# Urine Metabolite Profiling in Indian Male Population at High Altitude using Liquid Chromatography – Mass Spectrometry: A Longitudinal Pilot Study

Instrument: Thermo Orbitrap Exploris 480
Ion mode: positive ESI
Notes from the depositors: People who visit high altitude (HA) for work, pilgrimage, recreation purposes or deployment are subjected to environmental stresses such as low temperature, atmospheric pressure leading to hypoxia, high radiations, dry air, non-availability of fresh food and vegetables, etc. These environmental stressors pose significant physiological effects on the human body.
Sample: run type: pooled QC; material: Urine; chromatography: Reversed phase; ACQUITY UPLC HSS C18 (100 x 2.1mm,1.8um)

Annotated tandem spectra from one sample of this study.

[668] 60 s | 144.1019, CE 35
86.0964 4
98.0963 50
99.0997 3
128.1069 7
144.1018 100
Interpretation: The ion is C7H14NO2+.
Fragment ions: 144.1018: precursor; 98.0963: C6H12N+ (CH2O2 lost); 86.0964: C5H12N+ (C2H2O2 lost)

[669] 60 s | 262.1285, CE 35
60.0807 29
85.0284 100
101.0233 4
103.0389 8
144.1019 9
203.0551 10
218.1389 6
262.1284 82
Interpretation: C11H19NO6, seen as [M+H]+: CAR 4:1;O2. Belongs to acylcarnitine.
Fragment ions: 262.1284: precursor; 203.0551: C8H11O6+ (C3H9N lost); 144.1019: C7H14NO2+ (C4H6O4 lost); 103.0389: C4H7O3+ (C7H13NO3 lost); 101.0233: C4H5O3+ (C7H15NO3 lost); 85.0284: C4H5O2+ (C7H15NO4 lost); 60.0807: C3H10N+

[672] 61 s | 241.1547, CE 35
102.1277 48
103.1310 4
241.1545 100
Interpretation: Tentative composition C12H21N2O3+.
Fragment ions: 241.1545: precursor; 102.1277: C6H16N+ (C6H5NO3 lost)

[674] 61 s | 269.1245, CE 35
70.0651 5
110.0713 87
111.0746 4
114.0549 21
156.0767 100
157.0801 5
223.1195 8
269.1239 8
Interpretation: C11H16N4O4, seen as [M+H]+. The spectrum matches N-Acetyl-L-carnosine, CC(=O)NCCC(=O)NC(Cc1cnc[nH]1)C(=O)O (MSI level 2).
Fragment ions: 269.1239: precursor; 223.1195: C10H15N4O2+ (CH2O2 lost); 156.0767: C6H10N3O2+ from *NC(Cc1cnc[nH]1)C(=O)O; 114.0549: C5H8NO2+ from *C(=O)CCNC(C)=O; 110.0713: C5H8N3+ histidine immonium

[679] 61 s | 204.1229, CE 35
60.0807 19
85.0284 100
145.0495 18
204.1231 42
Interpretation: C9H18NO4, seen as [M]+. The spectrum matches Acetylcarnitine, CC(=O)OC(CC(=O)O)C[N+](C)(C)C (MSI level 2).
Fragment ions: 204.1231: precursor; 145.0495: C6H9O4+ from *CC(CC(=O)O)OC(C)=O; 85.0284: C4H5O2+ acylcarnitine marker; 60.0807: C3H10N+ protonated trimethylamine

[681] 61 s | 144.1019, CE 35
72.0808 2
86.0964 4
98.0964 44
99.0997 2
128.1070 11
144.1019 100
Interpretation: The ion is C7H14NO2+.
Fragment ions: 144.1019: precursor; 98.0964: C6H12N+ (CH2O2 lost); 86.0964: C5H12N+ (C2H2O2 lost); 72.0808: C4H10N+ (C3H4O2 lost)

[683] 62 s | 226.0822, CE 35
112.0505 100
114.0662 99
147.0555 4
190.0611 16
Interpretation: Likely formula C9H11N3O4 ([M+H]+, ion C9H12N3O4+).
Fragment ions: 190.0611: C9H8N3O2+ (2 H2O lost); 147.0555: C8H7N2O+ (CH5NO3 lost); 114.0662: C4H8N3O+ (C5H4O3 lost); 112.0505: C4H6N3O+ (C5H6O3 lost)
Possible structures for C9H11N3O4 [M+H]+ (probability): Ancitabine, N=c1ccn2c(n1)OC1C(O)C(CO)OC12 (27%); 3'-deoxy-3',4'-didehydro-cytidine, Nc1ccn(C2OC(CO)=CC2O)c(=O)n1 (14%); N=c1ccn2c(n1)OCC1C(O)C(O)OC12 (11%); other (48%)

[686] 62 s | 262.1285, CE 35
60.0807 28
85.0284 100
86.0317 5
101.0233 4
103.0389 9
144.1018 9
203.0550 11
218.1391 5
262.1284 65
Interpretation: Lipid CAR 4:1;O2 (C11H19NO6, [M+H]+), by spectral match. Class: acylcarnitine.
Fragment ions: 262.1284: precursor; 203.0550: C8H11O6+ (C3H9N lost); 144.1018: C7H14NO2+ (C4H6O4 lost); 103.0389: C4H7O3+ (C7H13NO3 lost); 101.0233: C4H5O3+ (C7H15NO3 lost); 85.0284: C4H5O2+ (C7H15NO4 lost); 60.0807: C3H10N+
